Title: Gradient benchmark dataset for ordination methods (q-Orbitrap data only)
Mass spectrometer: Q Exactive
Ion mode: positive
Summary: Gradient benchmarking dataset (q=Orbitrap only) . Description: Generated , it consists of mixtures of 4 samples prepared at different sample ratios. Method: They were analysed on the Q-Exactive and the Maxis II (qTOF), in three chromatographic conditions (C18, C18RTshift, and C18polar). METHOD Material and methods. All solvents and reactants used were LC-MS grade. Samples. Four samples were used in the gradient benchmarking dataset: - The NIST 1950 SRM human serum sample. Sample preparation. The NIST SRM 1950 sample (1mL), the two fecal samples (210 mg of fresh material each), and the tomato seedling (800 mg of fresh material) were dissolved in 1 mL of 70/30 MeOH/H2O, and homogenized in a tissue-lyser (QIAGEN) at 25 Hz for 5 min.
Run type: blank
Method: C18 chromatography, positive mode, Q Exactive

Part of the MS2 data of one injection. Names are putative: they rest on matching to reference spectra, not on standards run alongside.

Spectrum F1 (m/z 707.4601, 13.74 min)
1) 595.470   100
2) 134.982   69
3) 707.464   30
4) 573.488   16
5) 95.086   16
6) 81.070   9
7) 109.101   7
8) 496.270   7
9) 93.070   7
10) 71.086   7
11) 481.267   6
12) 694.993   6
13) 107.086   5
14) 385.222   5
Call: Ion C38H69NaO8P+, likely [M+Na]+ of C38H69O8P; structure open. Likely class: Glycerophospholipids. Estimated probability 0.91.
Possible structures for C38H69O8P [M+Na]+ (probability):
  CCC=CCC=CCC=CCCCCCCCC(=O)OC(COC(=O)CCCCCCCCCCCCCCC)COP(=O)(O)OC (0.30)
  CCC=CCC=CCC=CCCCCCCCC(=O)OCC(COP(=O)(O)OC)OC(=O)CCCCCCCCCCCCCCC (in silico) (0.04)
  CCCCC=CCC=CCCCCCCCC(=O)OC(COC(=O)CCCCCCCC=CCCCCCCC)COP(=O)(O)OC (0.03)
  something else (0.63)
Fragment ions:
  707.464 = C38H69NaO8P+ (precursor)
  573.488 = C37H65O4+
  134.982 = CH5NaO4P+
  109.101 = C8H13+
  107.086 = C8H11+
  95.086 = C7H11+
  93.070 = C7H9+
  81.070 = C6H9+
  71.086 = C5H11+

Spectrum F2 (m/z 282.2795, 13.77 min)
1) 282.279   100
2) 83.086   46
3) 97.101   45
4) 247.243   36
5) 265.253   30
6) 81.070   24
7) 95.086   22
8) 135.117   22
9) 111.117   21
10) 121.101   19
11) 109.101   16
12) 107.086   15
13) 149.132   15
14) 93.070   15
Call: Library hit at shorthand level: FA 18:1 amide | C18H35NO | [M+H]+. (fatty acid amide).
Fragment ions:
  282.279 = C18H36NO+ (precursor)
  265.253 = C18H33O+ (NH3 lost)
  247.243 = C18H31+ (H2O + NH3 lost)
  149.132 = C11H17+
  135.117 = C10H15+
  121.101 = C9H13+
  111.117 = C8H15+
  109.101 = C8H13+
  107.086 = C8H11+
  97.101 = C7H13+
  95.086 = C7H11+
  93.070 = C7H9+
  83.086 = C6H11+
  81.070 = C6H9+

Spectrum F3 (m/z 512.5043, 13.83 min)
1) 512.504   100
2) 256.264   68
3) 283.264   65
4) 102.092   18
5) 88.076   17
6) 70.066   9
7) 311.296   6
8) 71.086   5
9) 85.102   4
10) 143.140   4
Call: Composition C32H66NO3+; not identified further. Estimated probability 0.99.
Fragment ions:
  512.504 = C32H66NO3+ (precursor)
  311.296 = C20H39O2+
  283.264 = C18H35O2+
  256.264 = C16H34NO+
  102.092 = C5H12NO+
  88.076 = C4H10NO+
  85.102 = C6H13+
  71.086 = C5H11+
  70.066 = C4H8N+

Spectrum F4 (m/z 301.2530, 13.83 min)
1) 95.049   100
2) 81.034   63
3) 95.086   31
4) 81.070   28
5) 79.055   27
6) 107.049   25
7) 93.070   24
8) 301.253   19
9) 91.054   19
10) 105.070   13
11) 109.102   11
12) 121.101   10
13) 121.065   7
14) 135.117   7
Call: Composition C21H33O+; not identified further. Estimated probability 0.99.
Possible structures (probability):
  2-[(1E,8Z,11Z)-heptadeca-1,8,11-trienyl]furan, CCCCCC=CCC=CCCCCCC=Cc1ccco1 as [M+H]+ (0.44)
  1,4-Epoxy-16-hydroxyheneicos-1,3,12,14-tetraene, CCCCCC(O)C=CC=CCCCCCCCc1ccco1 as [M+H-H2O]+ (0.09)
  something else (0.47)
Fragment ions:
  301.253 = C21H33O+ (precursor)
  135.117 = C10H15+
  121.101 = C9H13+
  121.065 = C8H9O+
  109.102 = C8H13+
  107.049 = C7H7O+
  105.070 = C8H9+
  95.086 = C7H11+
  95.049 = C6H7O+
  93.070 = C7H9+
  91.054 = C7H7+
  81.070 = C6H9+
  81.034 = C5H5O+
  79.055 = C6H7+

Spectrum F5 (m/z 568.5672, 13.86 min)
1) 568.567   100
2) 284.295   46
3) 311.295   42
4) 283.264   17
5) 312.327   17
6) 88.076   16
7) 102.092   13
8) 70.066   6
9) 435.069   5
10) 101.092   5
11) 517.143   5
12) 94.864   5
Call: Composition C36H74NO3+; not identified further. Likely class: Fatty Acyls. Estimated probability 0.99.
Fragment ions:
  568.567 = C36H74NO3+ (precursor)
  312.327 = C20H42NO+
  311.295 = C20H39O2+
  284.295 = C18H38NO+
  283.264 = C18H35O2+

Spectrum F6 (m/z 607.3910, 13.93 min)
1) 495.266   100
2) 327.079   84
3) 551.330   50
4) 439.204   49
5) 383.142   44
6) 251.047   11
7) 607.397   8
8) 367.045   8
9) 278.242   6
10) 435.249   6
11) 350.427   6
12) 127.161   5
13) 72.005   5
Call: Ion C38H56O4P+, likely [M+H]+ of C38H55O4P; structure open. Likely class: Organic phosphoric acids and derivatives. Estimated probability 0.96.
Possible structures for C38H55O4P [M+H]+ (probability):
  CC(C)(C)c1ccc(OP(=O)(Oc2ccc(C(C)(C)C)cc2C(C)(C)C)Oc2ccc(C(C)(C)C)cc2C(C)(C)C)cc1 (in silico) (0.15)
  (2-tert-butylphenyl) bis(2,4-ditert-butylphenyl) phosphate, CC(C)(C)c1ccc(OP(=O)(Oc2ccccc2C(C)(C)C)Oc2ccc(C(C)(C)C)cc2C(C)(C)C)c(C(C)(C)C)c1 (0.14)
  something else (0.71)
Fragment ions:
  607.397 = C38H56O4P+ (precursor)
  551.330 = C34H48O4P+ (C4H8 lost)
  495.266 = C30H40O4P+
  439.204 = C26H32O4P+
  383.142 = C22H24O4P+
  327.079 = C18H16O4P+
  251.047 = C12H12O4P+

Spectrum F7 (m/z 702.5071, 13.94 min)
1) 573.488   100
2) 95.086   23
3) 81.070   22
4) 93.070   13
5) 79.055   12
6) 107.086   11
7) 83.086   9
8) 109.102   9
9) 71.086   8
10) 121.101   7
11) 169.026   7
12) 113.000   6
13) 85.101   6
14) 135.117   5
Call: Composition C38H73NO8P+; not identified further. Likely class: Glycerophospholipids. Estimated probability 0.99.
Fragment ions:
  573.488 = C37H65O4+
  169.026 = C4H10O5P+
  135.117 = C10H15+
  121.101 = C9H13+
  113.000 = CH6O4P+
  109.102 = C8H13+
  107.086 = C8H11+
  95.086 = C7H11+
  93.070 = C7H9+
  85.101 = C6H13+
  83.086 = C6H11+
  81.070 = C6H9+
  79.055 = C6H7+
  71.086 = C5H11+

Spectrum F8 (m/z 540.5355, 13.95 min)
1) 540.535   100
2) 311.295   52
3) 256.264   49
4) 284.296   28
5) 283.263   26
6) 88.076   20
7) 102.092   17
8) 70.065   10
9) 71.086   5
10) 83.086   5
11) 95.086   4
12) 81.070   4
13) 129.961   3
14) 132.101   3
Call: Composition C34H70NO3+; not identified further. Estimated probability 0.99.
Fragment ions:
  540.535 = C34H70NO3+ (precursor)
  311.295 = C20H39O2+
  284.296 = C18H38NO+
  283.263 = C18H35O2+
  256.264 = C16H34NO+
  132.101 = C6H14NO2+
  102.092 = C5H12NO+
  95.086 = C7H11+
  88.076 = C4H10NO+
  83.086 = C6H11+
  81.070 = C6H9+
  71.086 = C5H11+
  70.065 = C4H8N+

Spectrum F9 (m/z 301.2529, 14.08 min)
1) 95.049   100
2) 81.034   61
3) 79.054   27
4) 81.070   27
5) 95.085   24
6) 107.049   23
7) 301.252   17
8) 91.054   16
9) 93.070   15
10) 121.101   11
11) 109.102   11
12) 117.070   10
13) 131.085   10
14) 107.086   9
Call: Composition C21H33O+; not identified further. Estimated probability 0.98.
Possible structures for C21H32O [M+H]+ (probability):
  2-[(1E,8Z,11Z)-heptadeca-1,8,11-trienyl]furan, CCCCCC=CCC=CCCCCCC=Cc1ccco1 (0.19)
  something else (0.81)
Fragment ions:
  301.252 = C21H33O+ (precursor)
  131.085 = C10H11+
  121.101 = C9H13+
  117.070 = C9H9+
  109.102 = C8H13+
  107.086 = C8H11+
  107.049 = C7H7O+
  95.085 = C7H11+
  95.049 = C6H7O+
  93.070 = C7H9+
  91.054 = C7H7+
  81.070 = C6H9+
  81.034 = C5H5O+
  79.054 = C6H7+

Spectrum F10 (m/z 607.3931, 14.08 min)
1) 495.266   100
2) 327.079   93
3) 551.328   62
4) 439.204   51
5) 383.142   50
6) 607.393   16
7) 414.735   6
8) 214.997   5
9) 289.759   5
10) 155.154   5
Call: Ion C38H56O4P+, likely [M+H]+ of C38H55O4P; structure open. Likely class: Organic phosphoric acids and derivatives. Estimated probability 0.96.
Possible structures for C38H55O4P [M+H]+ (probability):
  CC(C)(C)c1ccc(OP(=O)(Oc2ccc(C(C)(C)C)cc2C(C)(C)C)Oc2ccc(C(C)(C)C)cc2C(C)(C)C)cc1 (in silico) (0.15)
  (2-tert-butylphenyl) bis(2,4-ditert-butylphenyl) phosphate, CC(C)(C)c1ccc(OP(=O)(Oc2ccccc2C(C)(C)C)Oc2ccc(C(C)(C)C)cc2C(C)(C)C)c(C(C)(C)C)c1 (0.14)
  something else (0.71)
Fragment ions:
  607.393 = C38H56O4P+ (precursor)
  551.328 = C34H48O4P+ (C4H8 lost)
  495.266 = C30H40O4P+
  439.204 = C26H32O4P+
  383.142 = C22H24O4P+
  327.079 = C18H16O4P+

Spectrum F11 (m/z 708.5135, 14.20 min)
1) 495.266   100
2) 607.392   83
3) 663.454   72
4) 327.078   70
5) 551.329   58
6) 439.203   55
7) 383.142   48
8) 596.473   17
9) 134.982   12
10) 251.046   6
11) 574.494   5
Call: Not annotated.

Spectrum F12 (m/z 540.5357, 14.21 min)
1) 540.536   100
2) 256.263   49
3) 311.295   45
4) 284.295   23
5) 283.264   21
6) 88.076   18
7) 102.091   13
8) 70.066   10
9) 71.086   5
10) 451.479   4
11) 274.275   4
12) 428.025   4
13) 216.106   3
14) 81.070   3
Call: Composition C34H70NO3+; not identified further. Estimated probability 0.99.
Fragment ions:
  540.536 = C34H70NO3+ (precursor)
  311.295 = C20H39O2+
  284.295 = C18H38NO+
  283.264 = C18H35O2+
  274.275 = C16H36NO2+
  256.263 = C16H34NO+
  102.091 = C5H12NO+
  88.076 = C4H10NO+
  81.070 = C6H9+
  71.086 = C5H11+
  70.066 = C4H8N+

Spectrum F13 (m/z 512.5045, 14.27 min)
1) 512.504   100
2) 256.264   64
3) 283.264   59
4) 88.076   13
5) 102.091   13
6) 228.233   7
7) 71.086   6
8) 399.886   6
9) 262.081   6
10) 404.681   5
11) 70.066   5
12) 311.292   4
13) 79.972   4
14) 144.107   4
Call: Composition C32H66NO3+; not identified further. Estimated probability 0.99.
Fragment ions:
  512.504 = C32H66NO3+ (precursor)
  283.264 = C18H35O2+
  256.264 = C16H34NO+
  228.233 = C14H30NO+
  102.091 = C5H12NO+
  88.076 = C4H10NO+
  71.086 = C5H11+
  70.066 = C4H8N+

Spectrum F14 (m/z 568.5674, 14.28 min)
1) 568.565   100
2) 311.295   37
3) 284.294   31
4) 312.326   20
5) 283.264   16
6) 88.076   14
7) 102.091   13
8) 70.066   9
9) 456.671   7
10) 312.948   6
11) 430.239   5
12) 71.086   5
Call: Composition C36H74NO3+; not identified further. Likely class: Fatty Acyls. Estimated probability 0.99.
Fragment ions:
  568.565 = C36H74NO3+ (precursor)
  312.326 = C20H42NO+
  311.295 = C20H39O2+
  283.264 = C18H35O2+
  71.086 = C5H11+

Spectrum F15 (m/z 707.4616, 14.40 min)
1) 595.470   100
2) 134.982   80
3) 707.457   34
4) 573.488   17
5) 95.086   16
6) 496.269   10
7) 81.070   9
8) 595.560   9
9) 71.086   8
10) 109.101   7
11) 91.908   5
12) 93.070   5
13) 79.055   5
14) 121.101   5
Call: Ion C38H69NaO8P+, likely [M+Na]+ of C38H69O8P; structure open. Likely class: Glycerophospholipids. Estimated probability 0.92.
Possible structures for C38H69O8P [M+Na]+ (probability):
  CCC=CCC=CCC=CCCCCCCCC(=O)OC(COC(=O)CCCCCCCCCCCCCCC)COP(=O)(O)OC (0.30)
  CCC=CCC=CCC=CCCCCCCCC(=O)OCC(COP(=O)(O)OC)OC(=O)CCCCCCCCCCCCCCC (in silico) (0.04)
  CCCCC=CCC=CCCCCCCCC(=O)OC(COC(=O)CCCCCCCC=CCCCCCCC)COP(=O)(O)OC (0.03)
  something else (0.63)
Fragment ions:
  707.457 = C38H69NaO8P+ (precursor)
  573.488 = C37H65O4+
  134.982 = CH5NaO4P+
  121.101 = C9H13+
  109.101 = C8H13+
  95.086 = C7H11+
  93.070 = C7H9+
  81.070 = C6H9+
  79.055 = C6H7+
  71.086 = C5H11+

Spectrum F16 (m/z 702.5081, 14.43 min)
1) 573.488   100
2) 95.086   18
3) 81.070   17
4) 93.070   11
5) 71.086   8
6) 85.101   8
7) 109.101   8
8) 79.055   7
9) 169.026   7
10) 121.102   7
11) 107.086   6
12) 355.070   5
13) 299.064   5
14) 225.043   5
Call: Composition C38H73NO8P+; not identified further. Likely class: Glycerophospholipids. Estimated probability 0.97.
Fragment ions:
  573.488 = C37H65O4+
  169.026 = C4H10O5P+
  121.102 = C9H13+
  109.101 = C8H13+
  107.086 = C8H11+
  95.086 = C7H11+
  93.070 = C7H9+
  85.101 = C6H13+
  81.070 = C6H9+
  79.055 = C6H7+
  71.086 = C5H11+

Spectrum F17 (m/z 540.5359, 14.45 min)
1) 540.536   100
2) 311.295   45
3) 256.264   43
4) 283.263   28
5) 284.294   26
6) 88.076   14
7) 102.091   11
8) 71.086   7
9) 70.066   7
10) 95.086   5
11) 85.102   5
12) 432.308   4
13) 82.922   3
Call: Composition C34H70NO3+; not identified further. Estimated probability 0.99.
Fragment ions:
  540.536 = C34H70NO3+ (precursor)
  311.295 = C20H39O2+
  284.294 = C18H38NO+
  283.263 = C18H35O2+
  256.264 = C16H34NO+
  102.091 = C5H12NO+
  95.086 = C7H11+
  88.076 = C4H10NO+
  85.102 = C6H13+
  71.086 = C5H11+
  70.066 = C4H8N+

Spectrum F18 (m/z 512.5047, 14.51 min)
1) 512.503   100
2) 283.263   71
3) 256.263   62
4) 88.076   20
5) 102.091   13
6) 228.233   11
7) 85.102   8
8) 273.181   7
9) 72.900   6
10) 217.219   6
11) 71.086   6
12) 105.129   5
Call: Composition C32H66NO3+; not identified further. Estimated probability 0.99.
Fragment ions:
  512.503 = C32H66NO3+ (precursor)
  283.263 = C18H35O2+
  256.263 = C16H34NO+
  228.233 = C14H30NO+
  102.091 = C5H12NO+
  88.076 = C4H10NO+
  85.102 = C6H13+
  71.086 = C5H11+

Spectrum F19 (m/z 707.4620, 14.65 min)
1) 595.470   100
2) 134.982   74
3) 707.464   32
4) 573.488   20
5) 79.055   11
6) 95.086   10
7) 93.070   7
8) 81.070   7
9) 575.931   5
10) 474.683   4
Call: Ion C38H69NaO8P+, likely [M+Na]+ of C38H69O8P; structure open. Likely class: Glycerophospholipids. Estimated probability 0.93.
Possible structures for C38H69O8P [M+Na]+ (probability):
  CCC=CCC=CCC=CCCCCCCCC(=O)OC(COC(=O)CCCCCCCCCCCCCCC)COP(=O)(O)OC (0.30)
  CCC=CCC=CCC=CCCCCCCCC(=O)OCC(COP(=O)(O)OC)OC(=O)CCCCCCCCCCCCCCC (in silico) (0.04)
  CCCCC=CCC=CCCCCCCCC(=O)OC(COC(=O)CCCCCCCC=CCCCCCCC)COP(=O)(O)OC (0.03)
  something else (0.63)
Fragment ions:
  707.464 = C38H69NaO8P+ (precursor)
  573.488 = C37H65O4+
  134.982 = CH5NaO4P+
  95.086 = C7H11+
  93.070 = C7H9+
  81.070 = C6H9+
  79.055 = C6H7+

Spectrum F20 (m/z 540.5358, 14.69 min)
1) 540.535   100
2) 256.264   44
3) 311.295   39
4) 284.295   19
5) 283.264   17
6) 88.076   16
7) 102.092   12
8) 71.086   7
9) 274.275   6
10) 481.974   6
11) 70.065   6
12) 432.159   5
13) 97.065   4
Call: Composition C34H70NO3+; not identified further. Estimated probability 0.99.
Fragment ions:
  540.535 = C34H70NO3+ (precursor)
  311.295 = C20H39O2+
  284.295 = C18H38NO+
  283.264 = C18H35O2+
  274.275 = C16H36NO2+
  256.264 = C16H34NO+
  102.092 = C5H12NO+
  97.065 = C6H9O+
  88.076 = C4H10NO+
  71.086 = C5H11+
  70.065 = C4H8N+

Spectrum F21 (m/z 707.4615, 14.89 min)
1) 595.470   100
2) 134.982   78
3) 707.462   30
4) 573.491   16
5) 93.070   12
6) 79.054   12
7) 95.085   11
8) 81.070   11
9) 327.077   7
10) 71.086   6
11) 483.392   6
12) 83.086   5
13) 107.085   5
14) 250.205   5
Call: Ion C38H69NaO8P+, likely [M+Na]+ of C38H69O8P; structure open. Likely class: Glycerophospholipids. Estimated probability 0.92.
Possible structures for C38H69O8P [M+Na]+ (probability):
  CCC=CCC=CCC=CCCCCCCCC(=O)OC(COC(=O)CCCCCCCCCCCCCCC)COP(=O)(O)OC (0.30)
  CCC=CCC=CCC=CCCCCCCCC(=O)OCC(COP(=O)(O)OC)OC(=O)CCCCCCCCCCCCCCC (in silico) (0.04)
  CCCCC=CCC=CCCCCCCCC(=O)OC(COC(=O)CCCCCCCC=CCCCCCCC)COP(=O)(O)OC (0.03)
  something else (0.63)
Fragment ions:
  707.462 = C38H69NaO8P+ (precursor)
  134.982 = CH5NaO4P+
  107.085 = C8H11+
  95.085 = C7H11+
  93.070 = C7H9+
  83.086 = C6H11+
  81.070 = C6H9+
  79.054 = C6H7+
  71.086 = C5H11+

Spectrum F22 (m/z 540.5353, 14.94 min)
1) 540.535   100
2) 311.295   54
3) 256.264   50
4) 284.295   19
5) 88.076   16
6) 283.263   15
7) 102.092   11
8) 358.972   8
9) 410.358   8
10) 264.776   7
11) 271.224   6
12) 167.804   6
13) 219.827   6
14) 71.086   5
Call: Composition C34H70NO3+; not identified further. Estimated probability 0.99.
Fragment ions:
  540.535 = C34H70NO3+ (precursor)
  311.295 = C20H39O2+
  284.295 = C18H38NO+
  283.263 = C18H35O2+
  256.264 = C16H34NO+
  102.092 = C5H12NO+
  88.076 = C4H10NO+
  71.086 = C5H11+

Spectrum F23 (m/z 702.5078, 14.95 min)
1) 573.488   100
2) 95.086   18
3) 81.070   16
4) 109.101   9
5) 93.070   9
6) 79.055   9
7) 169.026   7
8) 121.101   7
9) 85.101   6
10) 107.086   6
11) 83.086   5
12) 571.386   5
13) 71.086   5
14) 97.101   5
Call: Composition C38H73NO8P+; not identified further. Likely class: Glycerophospholipids. Estimated probability 0.99.
Fragment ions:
  573.488 = C37H65O4+
  169.026 = C4H10O5P+
  121.101 = C9H13+
  109.101 = C8H13+
  107.086 = C8H11+
  97.101 = C7H13+
  95.086 = C7H11+
  93.070 = C7H9+
  85.101 = C6H13+
  83.086 = C6H11+
  81.070 = C6H9+
  79.055 = C6H7+
  71.086 = C5H11+

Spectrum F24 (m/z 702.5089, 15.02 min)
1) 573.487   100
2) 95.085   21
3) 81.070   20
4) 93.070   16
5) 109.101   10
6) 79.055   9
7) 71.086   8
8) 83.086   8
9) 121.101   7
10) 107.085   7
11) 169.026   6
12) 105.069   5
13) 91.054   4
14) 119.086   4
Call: Composition C38H73NO8P+; not identified further. Likely class: Glycerophospholipids. Estimated probability 0.99.
Fragment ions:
  573.487 = C37H65O4+
  169.026 = C4H10O5P+
  121.101 = C9H13+
  119.086 = C9H11+
  109.101 = C8H13+
  107.085 = C8H11+
  105.069 = C8H9+
  95.085 = C7H11+
  93.070 = C7H9+
  91.054 = C7H7+
  83.086 = C6H11+
  81.070 = C6H9+
  79.055 = C6H7+
  71.086 = C5H11+

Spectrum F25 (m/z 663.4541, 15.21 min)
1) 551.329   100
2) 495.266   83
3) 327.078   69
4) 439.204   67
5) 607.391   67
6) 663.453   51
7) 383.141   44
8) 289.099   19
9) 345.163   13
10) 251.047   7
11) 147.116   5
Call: No annotation.

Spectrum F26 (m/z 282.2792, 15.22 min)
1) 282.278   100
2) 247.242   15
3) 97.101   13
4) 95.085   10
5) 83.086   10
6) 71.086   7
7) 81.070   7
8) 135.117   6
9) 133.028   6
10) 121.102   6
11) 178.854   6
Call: Composition C18H36NO+; not identified further. Possibly formed in the source. Estimated probability 0.98.
Fragment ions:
  282.278 = C18H36NO+ (precursor)
  247.242 = C18H31+ (H2O + NH3 lost)
  135.117 = C10H15+
  121.102 = C9H13+
  97.101 = C7H13+
  95.085 = C7H11+
  83.086 = C6H11+
  81.070 = C6H9+
  71.086 = C5H11+

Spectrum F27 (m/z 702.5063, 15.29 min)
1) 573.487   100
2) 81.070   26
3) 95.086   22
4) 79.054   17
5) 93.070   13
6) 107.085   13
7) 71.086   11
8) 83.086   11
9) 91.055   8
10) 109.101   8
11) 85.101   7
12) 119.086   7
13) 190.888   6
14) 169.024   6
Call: Composition C38H73NO8P+; not identified further. Likely class: Glycerophospholipids. Estimated probability 0.94.
Fragment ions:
  573.487 = C37H65O4+
  119.086 = C9H11+
  109.101 = C8H13+
  107.085 = C8H11+
  95.086 = C7H11+
  93.070 = C7H9+
  91.055 = C7H7+
  85.101 = C6H13+
  83.086 = C6H11+
  81.070 = C6H9+
  79.054 = C6H7+
  71.086 = C5H11+

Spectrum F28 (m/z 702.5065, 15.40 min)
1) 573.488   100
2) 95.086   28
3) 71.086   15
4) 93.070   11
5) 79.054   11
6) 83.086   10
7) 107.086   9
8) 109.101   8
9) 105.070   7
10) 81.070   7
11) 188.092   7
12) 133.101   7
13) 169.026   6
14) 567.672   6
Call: Composition C38H73NO8P+; not identified further. Likely class: Glycerophospholipids. Estimated probability 0.94.
Fragment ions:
  573.488 = C37H65O4+
  188.092 = C8H14NO4+
  169.026 = C4H10O5P+
  133.101 = C10H13+
  109.101 = C8H13+
  107.086 = C8H11+
  105.070 = C8H9+
  95.086 = C7H11+
  93.070 = C7H9+
  83.086 = C6H11+
  81.070 = C6H9+
  79.054 = C6H7+
  71.086 = C5H11+

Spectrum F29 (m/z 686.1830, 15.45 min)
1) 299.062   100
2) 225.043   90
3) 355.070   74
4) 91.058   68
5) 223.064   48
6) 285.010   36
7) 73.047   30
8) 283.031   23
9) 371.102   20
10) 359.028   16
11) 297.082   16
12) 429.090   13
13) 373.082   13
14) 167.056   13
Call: Unknown.

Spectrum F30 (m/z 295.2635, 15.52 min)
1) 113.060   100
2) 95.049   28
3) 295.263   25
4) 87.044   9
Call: Composition C19H35O2+; not identified further. Estimated probability 0.99.
Fragment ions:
  295.263 = C19H35O2+ (precursor)
  113.060 = C6H9O2+
  95.049 = C6H7O+
  87.044 = C4H7O2+

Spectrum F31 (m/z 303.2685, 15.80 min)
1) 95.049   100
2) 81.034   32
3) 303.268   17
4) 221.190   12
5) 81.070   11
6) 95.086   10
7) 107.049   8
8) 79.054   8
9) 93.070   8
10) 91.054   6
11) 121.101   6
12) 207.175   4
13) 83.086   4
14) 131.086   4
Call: Composition C21H35O+; not identified further. Estimated probability 0.99.
Fragment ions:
  303.268 = C21H35O+ (precursor)
  221.190 = C15H25O+ (C6H10 lost)
  207.175 = C14H23O+ (C7H12 lost)
  131.086 = C10H11+
  121.101 = C9H13+
  107.049 = C7H7O+
  95.086 = C7H11+
  95.049 = C6H7O+
  93.070 = C7H9+
  91.054 = C7H7+
  83.086 = C6H11+
  81.070 = C6H9+
  81.034 = C5H5O+
  79.054 = C6H7+

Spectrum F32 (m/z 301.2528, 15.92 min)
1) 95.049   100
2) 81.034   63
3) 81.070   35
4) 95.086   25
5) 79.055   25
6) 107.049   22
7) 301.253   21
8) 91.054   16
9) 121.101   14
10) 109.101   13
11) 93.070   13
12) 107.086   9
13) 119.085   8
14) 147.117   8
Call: Composition C21H33O+; not identified further. Estimated probability 0.99.
Possible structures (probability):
  2-[(1E,8Z,11Z)-heptadeca-1,8,11-trienyl]furan, CCCCCC=CCC=CCCCCCC=Cc1ccco1 as [M+H]+ (0.44)
  1,4-Epoxy-16-hydroxyheneicos-1,3,12,14-tetraene, CCCCCC(O)C=CC=CCCCCCCCc1ccco1 as [M+H-H2O]+ (0.09)
  something else (0.47)
Fragment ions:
  301.253 = C21H33O+ (precursor)
  147.117 = C11H15+
  121.101 = C9H13+
  119.085 = C9H11+
  109.101 = C8H13+
  107.086 = C8H11+
  107.049 = C7H7O+
  95.086 = C7H11+
  95.049 = C6H7O+
  93.070 = C7H9+
  91.054 = C7H7+
  81.070 = C6H9+
  81.034 = C5H5O+
  79.055 = C6H7+

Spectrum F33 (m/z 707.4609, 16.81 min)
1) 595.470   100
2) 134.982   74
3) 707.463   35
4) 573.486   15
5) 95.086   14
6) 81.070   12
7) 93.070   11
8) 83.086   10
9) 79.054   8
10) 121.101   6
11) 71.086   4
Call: Ion C38H69NaO8P+, likely [M+Na]+ of C38H69O8P; structure open. Likely class: Glycerophospholipids. Estimated probability 0.92.
Possible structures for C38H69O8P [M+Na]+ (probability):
  CCC=CCC=CCC=CCCCCCCCC(=O)OC(COC(=O)CCCCCCCCCCCCCCC)COP(=O)(O)OC (0.30)
  CCC=CCC=CCC=CCCCCCCCC(=O)OCC(COP(=O)(O)OC)OC(=O)CCCCCCCCCCCCCCC (in silico) (0.04)
  CCCCC=CCC=CCCCCCCCC(=O)OC(COC(=O)CCCCCCCC=CCCCCCCC)COP(=O)(O)OC (0.03)
  something else (0.63)
Fragment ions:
  707.463 = C38H69NaO8P+ (precursor)
  573.486 = C35H66NaO4+
  134.982 = CH5NaO4P+
  121.101 = C9H13+
  95.086 = C7H11+
  93.070 = C7H9+
  83.086 = C6H11+
  81.070 = C6H9+
  79.054 = C6H7+
  71.086 = C5H11+
